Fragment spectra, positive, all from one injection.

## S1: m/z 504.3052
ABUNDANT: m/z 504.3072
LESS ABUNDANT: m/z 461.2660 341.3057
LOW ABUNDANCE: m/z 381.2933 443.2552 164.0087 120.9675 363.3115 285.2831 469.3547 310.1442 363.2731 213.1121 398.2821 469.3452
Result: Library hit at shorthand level: LPE 18:0 | C23H48NO7P | [M+Na]+. Branching and the place of the chain on the backbone are not determined. Class: lysophosphatidylethanolamine. Observed at 2.3 min.
Assigned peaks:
  504.3072 C23H48NNaO7P+ (precursor)
  461.2660 C21H43NaO7P+
  443.2552 C21H41NaO6P+
  341.3057 C21H41O3+
  164.0087 C2H8NNaO4P+

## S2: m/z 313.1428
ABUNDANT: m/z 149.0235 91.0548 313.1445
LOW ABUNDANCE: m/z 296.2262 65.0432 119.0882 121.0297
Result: Benzyl butyl phthalate, CCCCOC(=O)c1ccccc1C(=O)OCc1ccccc1 or a close isomer (C19H20O4, [M+H]+). Class: Benzene and substituted derivatives. Observed at 2.9 min.
Assigned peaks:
  313.1445 C19H21O4+ (precursor)
  149.0235 C8H5O3+
  91.0548 C7H7+
Ranked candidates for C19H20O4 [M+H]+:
  Benzyl butyl phthalate, CCCCOC(=O)c1ccccc1C(=O)OCc1ccccc1 (42%)
  other (58%)

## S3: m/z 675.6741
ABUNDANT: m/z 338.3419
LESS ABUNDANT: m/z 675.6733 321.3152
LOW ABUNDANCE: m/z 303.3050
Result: Composition C44H87N2O2+; not identified further. Class: Fatty Acyls. Observed at 4.5 min.
Assigned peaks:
  675.6733 C44H87N2O2+ (precursor)
  338.3419 C22H44NO+
  321.3152 C22H41O+
  303.3050 C22H39+

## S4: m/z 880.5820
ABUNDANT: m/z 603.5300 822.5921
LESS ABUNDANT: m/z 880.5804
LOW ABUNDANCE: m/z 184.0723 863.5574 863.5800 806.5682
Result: Composition C45H87NO13P+; not identified further. Class: Glycerophospholipids. Observed at 6.0 min.
Assigned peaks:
  184.0723 C5H15NO4P+

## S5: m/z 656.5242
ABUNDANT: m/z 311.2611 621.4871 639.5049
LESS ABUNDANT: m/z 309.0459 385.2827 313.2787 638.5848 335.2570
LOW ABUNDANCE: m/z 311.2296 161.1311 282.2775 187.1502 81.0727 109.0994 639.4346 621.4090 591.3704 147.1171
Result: Composition C41H70NO5+; not identified further. Class: Glycerolipids. Observed at 7.1 min.
Assigned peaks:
  621.4871 C41H65O4+
  335.2570 C21H35O3+
  311.2611 C22H33N+•

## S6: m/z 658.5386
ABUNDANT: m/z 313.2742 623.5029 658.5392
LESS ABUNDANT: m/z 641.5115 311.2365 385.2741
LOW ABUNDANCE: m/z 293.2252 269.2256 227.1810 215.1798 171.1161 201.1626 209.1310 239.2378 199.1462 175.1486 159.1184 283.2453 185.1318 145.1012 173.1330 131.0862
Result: Fragments are those of a diacylglycerol. Mass fits DG 16:0_22:6, C41H68O5, as [M+NH4]+. Observed at 7.6 min.
Assigned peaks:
  658.5392 C41H72NO5+ (precursor)
  641.5115 C41H69O5+
  623.5029 C41H67O4+
  385.2741 C25H37O3+
  313.2742 C19H37O3+
  311.2365 C22H31O+
  293.2252 C22H29+

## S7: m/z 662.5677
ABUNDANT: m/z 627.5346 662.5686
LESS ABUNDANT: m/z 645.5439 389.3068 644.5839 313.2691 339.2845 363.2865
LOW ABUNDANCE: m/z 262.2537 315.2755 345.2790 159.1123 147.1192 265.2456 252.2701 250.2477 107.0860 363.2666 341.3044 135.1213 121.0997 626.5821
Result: C41H76NO5+; most likely C41H72O5 as [M+NH4]+. No structure assigned. Class: Glycerolipids. Observed at 8.0 min.
Assigned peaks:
  662.5686 C41H76NO5+ (precursor)
  645.5439 C41H73O5+
  627.5346 C41H71O4+
  389.3068 C25H41O3+
  345.2790 C23H37O2+
  262.2537 C18H32N+

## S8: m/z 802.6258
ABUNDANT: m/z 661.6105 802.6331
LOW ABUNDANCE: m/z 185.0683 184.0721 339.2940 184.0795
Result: PE 40:1, C45H88NO8P, [M+H]+; phosphatidylethanolamine by its class-specific fragments. Sum composition; the individual chains are not resolved. Observed at 8.4 min.
Assigned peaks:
  802.6331 C45H89NO8P+ (precursor)
  661.6105 C43H81O4+

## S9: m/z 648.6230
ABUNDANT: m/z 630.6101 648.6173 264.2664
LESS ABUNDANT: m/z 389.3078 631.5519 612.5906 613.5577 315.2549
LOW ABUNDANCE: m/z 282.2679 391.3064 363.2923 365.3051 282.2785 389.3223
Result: ceramide; Cer 18:1;O2/24:1; C42H81NO3; [M+H]+. Observed at 8.4 min.
Assigned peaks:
  365.3051 C23H41O3+

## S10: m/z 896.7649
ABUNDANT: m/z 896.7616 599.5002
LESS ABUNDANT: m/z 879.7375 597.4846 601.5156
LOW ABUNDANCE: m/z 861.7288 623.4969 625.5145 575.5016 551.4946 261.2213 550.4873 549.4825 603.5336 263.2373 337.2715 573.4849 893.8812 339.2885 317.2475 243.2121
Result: The ion is best explained as C57H102NO6+. Observed at 10.2 min.
Assigned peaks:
  896.7616 C57H102NO6+ (precursor)
  861.7288 C57H97O5+
  599.5002 C39H67O4+
  597.4846 C39H65O4+

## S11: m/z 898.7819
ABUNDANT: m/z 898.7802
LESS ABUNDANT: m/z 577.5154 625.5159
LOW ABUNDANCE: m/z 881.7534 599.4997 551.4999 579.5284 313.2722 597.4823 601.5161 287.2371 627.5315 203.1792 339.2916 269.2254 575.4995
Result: [M+NH4]+ of TG 54:5, C57H100O6 (rule-based lipid annotation). Only the total of carbons and double bonds is known. Observed at 10.5 min.
Assigned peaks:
  898.7802 C57H104NO6+ (precursor)
  627.5315 C41H71O4+
  625.5159 C41H69O4+
  601.5161 C39H69O4+
  339.2916 C21H39O3+
  313.2722 C19H37O3+
  287.2371 C20H31O+
  269.2254 C20H29+
  203.1792 C15H23+

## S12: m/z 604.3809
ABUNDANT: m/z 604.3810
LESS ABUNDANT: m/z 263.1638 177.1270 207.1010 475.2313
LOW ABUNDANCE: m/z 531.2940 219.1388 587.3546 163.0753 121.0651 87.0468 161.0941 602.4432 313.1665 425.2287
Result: Cc1cc(CCC(=O)OCCOCCOCCOC(=O)CCc2cc(C)c(O)c(C(C)(C)C)c2)cc(C(C)(C)C)c1O or a close isomer (C34H50O8, [M+NH4]+). Class: Benzene and substituted derivatives. Observed at 19.0 min.
Assigned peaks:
  604.3810 C34H54NO8+ (precursor)
  531.2940 C30H43O8+
  475.2313 C26H35O8+
  263.1638 C16H23O3+
  219.1388 C14H19O2+
  207.1010 C12H15O3+
  177.1270 C12H17O+
  163.0753 C10H11O2+
  121.0651 C8H9O+
Ranked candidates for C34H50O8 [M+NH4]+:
  Cc1cc(CCC(=O)OCCOCCOCCOC(=O)CCc2cc(C)c(O)c(C(C)(C)C)c2)cc(C(C)(C)C)c1O (40%)
  Cc1cc(O)c(C(C)(C)C)cc1CCC(=O)OCCOCCOCCOC(=O)CCc1cc(C(C)(C)C)c(O)cc1C (5%)
  other (55%)

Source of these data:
Sample origin: Mus musculus
Sample metadata: genotype: db/m control; health: control; material: Kidney; method: positive ion mode
Dataset: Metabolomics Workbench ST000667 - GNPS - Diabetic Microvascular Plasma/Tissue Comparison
